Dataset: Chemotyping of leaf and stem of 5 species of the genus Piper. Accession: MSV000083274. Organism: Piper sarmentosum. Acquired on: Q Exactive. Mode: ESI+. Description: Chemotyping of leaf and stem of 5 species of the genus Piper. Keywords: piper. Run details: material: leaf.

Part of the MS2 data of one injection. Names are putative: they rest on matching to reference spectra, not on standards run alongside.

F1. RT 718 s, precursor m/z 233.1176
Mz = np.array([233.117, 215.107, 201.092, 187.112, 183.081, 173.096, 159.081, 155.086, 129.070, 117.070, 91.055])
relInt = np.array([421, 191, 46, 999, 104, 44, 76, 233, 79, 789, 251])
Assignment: [M+H]+ of Dihydrokavain (C14H16O3); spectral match. COC1=CC(=O)OC(CCc2ccccc2)C1. (Kavalactones).
Fragment ions: 91.055: C7H7+ benzyl/tropylium; 117.070: C9H9+ (C5H8O3 lost); 129.070: C10H9+ (C4H8O3 lost); 155.086: C12H11+ (C2H6O3 lost); 159.081: C11H11O+ (C3H6O2 lost); 173.096: C12H13O+ (C2H4O2 lost); 183.081: C13H11O+ (CH6O2 lost); 187.112: C13H15O+ (CH2O2 lost); 201.092: C13H13O2+ (CH4O lost); 215.107: C14H15O2+ (H2O lost); 233.117: precursor

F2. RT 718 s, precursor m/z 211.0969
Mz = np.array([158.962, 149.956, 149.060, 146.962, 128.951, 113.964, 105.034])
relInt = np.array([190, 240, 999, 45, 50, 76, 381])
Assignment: Likely formula C11H14O4 ([M+H]+, ion C11H15O4+). Estimated probability 0.94.
Fragment ions: 105.034: C7H5O+ (C4H10O3 lost); 149.060: C9H9O2+ (C2H6O2 lost)
Structure candidates for C11H14O4 [M+H]+, most likely first: 2-(2-Hydroxyethoxy)ethyl benzoate, O=C(OCCOCCO)c1ccccc1 (0.39); something else (0.61)

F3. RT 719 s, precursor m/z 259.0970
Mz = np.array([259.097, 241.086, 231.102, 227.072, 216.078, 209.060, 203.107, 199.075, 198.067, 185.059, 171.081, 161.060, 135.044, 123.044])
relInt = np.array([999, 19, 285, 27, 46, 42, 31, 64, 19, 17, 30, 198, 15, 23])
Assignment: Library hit: Yangonin; C15H14O4; [M+H]+; COc1ccc(C=Cc2cc(OC)cc(=O)o2)cc1. Belongs to Phenylpropanoids and polyketides / Kavalactones.
Fragment ions: 123.044: C7H7O2+ (C8H8O2 lost); 135.044: C8H7O2+ (C7H8O2 lost); 161.060: C10H9O2+ (C5H6O2 lost); 171.081: C12H11O+ (C3H4O3 lost); 185.059: C12H9O2+ (C3H6O2 lost); 199.075: C13H11O2+ (C2H4O2 lost); 203.107: C13H15O2+ (C2O2 lost); 209.060: C14H9O2+ (CH6O2 lost); 216.078: C13H12O3+•; 231.102: C14H15O3+ (CO lost); 241.086: C15H13O3+ (H2O lost); 259.097: precursor
